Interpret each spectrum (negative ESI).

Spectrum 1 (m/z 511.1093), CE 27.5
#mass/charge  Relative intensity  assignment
59.014  490  C2H3O2-
71.014  590  C3H3O2-
94.981  1020
107.014  1331
123.009  820
124.017  3921  C6H4O3-•
125.024  3149  C6H5O3-
139.040  1990  C7H7O3-
166.999  400
168.006  9780  C7H4O5-•
169.014  4880  C7H5O5-
183.030  8838  C8H7O5-
197.046  540  C9H9O5-
225.040  430  C10H9O6-
327.072  8101  C14H15O9-
331.067  650  C13H15O10-
451.219  460
511.109  10000  C22H23O14- (precursor)
Annotation?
The ion is C22H23O14-.

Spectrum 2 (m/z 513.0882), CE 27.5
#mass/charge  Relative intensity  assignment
60.993  1310  CHO3-
71.014  180
83.014  120
88.988  6792  C2HO4-
101.024  160
107.014  260
108.022  190
109.029  780  C6H5O2-
123.009  800
124.017  560
125.024  1700  C6H5O3-
140.011  120
151.004  580
168.006  240
169.014  2520  C7H5O5-
313.056  760  C13H13O9-
423.093  10000  C19H19O11- (C2H2O4 lost)
424.096  530
Annotation?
C21H21O15- fits the precursor and fragments; [M-H]- of C21H22O15. Structure not assigned.

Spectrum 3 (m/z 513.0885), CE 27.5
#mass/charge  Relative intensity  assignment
60.993  1260  CHO3-
69.992  200
71.014  270
88.988  6948  C2HO4-
107.014  240
108.022  240
109.030  810  C6H5O2-
113.024  170
123.009  740
124.017  550
125.024  1810  C6H5O3-
141.019  140
151.004  650
168.006  280
169.014  2749  C7H5O5-
313.057  840  C13H13O9-
423.093  10000  C19H19O11- (C2H2O4 lost)
424.097  430
What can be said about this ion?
Formula only (level 4): C21H22O15, [M-H]-.

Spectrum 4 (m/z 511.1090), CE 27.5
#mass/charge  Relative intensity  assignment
107.014  1379
124.017  2140  C6H4O3-•
125.024  6431  C6H5O3-
137.024  1940  C7H5O3-
168.006  1960  C7H4O5-•
169.014  9180  C7H5O5-
181.014  2671  C8H5O5-
182.022  1920  C8H6O5-•
183.030  2419  C8H7O5-
196.038  4431  C9H8O5-•
211.025  8281  C9H7O6-
224.033  2839  C10H8O6-•
225.040  3391  C10H9O6-
239.056  2321  C11H11O6-
241.036  2170  C10H9O7-
271.046  10000  C11H11O8-
359.098  3379  C15H19O10-
511.109  7002  C22H23O14- (precursor)
What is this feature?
The ion is C22H23O14-.

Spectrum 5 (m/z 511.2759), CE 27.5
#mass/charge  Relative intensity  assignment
55.019  390
57.034  290
59.014  5469  C2H3O2-
71.014  2620  C3H3O2-
73.029  1720  C3H5O2-
83.014  1340  C4H3O2-
85.029  1801  C4H5O2-
89.024  420  C3H5O3-
95.014  270
99.009  370
101.024  4360  C4H5O3-
113.024  1270  C5H5O3-
159.030  320
161.045  910  C6H9O5-
209.118  270
305.197  6318  C15H29O6-
451.255  10000  C21H39O10- (C2H4O2 lost)
452.259  590
What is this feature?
The ion is C23H43O12-. Class: Fatty Acyls.

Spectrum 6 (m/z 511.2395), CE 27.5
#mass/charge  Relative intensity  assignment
59.014  3230  C2H3O2-
61.988  270
71.014  1120  C3H3O2-
73.029  920  C3H5O2-
85.029  520  C4H5O2-
89.024  910  C3H5O3-
97.029  260
101.024  1541  C4H5O3-
103.040  980  C4H7O3-
119.035  560  C4H7O4-
125.024  1331  C6H5O3-
143.035  210
143.108  10000  C8H15O2-
145.050  240
163.061  1689  C6H11O5-
205.071  360
307.103  1110  C12H19O9-
451.220  530  C20H35O11- (C2H4O2 lost)
What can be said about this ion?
The ion is C22H39O13-.

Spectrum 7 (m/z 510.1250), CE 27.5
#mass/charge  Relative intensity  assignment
61.988  10000
151.004  120
255.029  140
271.025  300
300.027  620
301.035  520  C15H9O7-
447.093  1030  C21H19O11- (CH5NO2 lost)
What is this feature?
Level 4: C22H24NO13-.

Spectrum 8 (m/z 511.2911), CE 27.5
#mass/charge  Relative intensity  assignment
80.027  150
83.050  610  C5H7O-
95.050  170
125.097  300
163.113  460  C11H15O-
165.128  230
171.103  2949  C9H15O3-
185.118  180
209.118  10000  C12H17O3-
210.121  300
221.118  170
227.129  890  C12H19O4-
247.134  790  C15H19O3-
265.144  230
449.255  260
475.270  350
493.281  310
511.290  400  C27H43O9- (precursor)
Which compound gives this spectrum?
C27H43O9-; most likely C27H44O9 as [M-H]-. No structure assigned. Class: Fatty Acyls.

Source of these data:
Organism listed for the study: Bergenia purpurascens
Instrument: Q Exactive
Project: Reference metabolome of Bergenia purpurascens, several tissues, redundant spectra removed
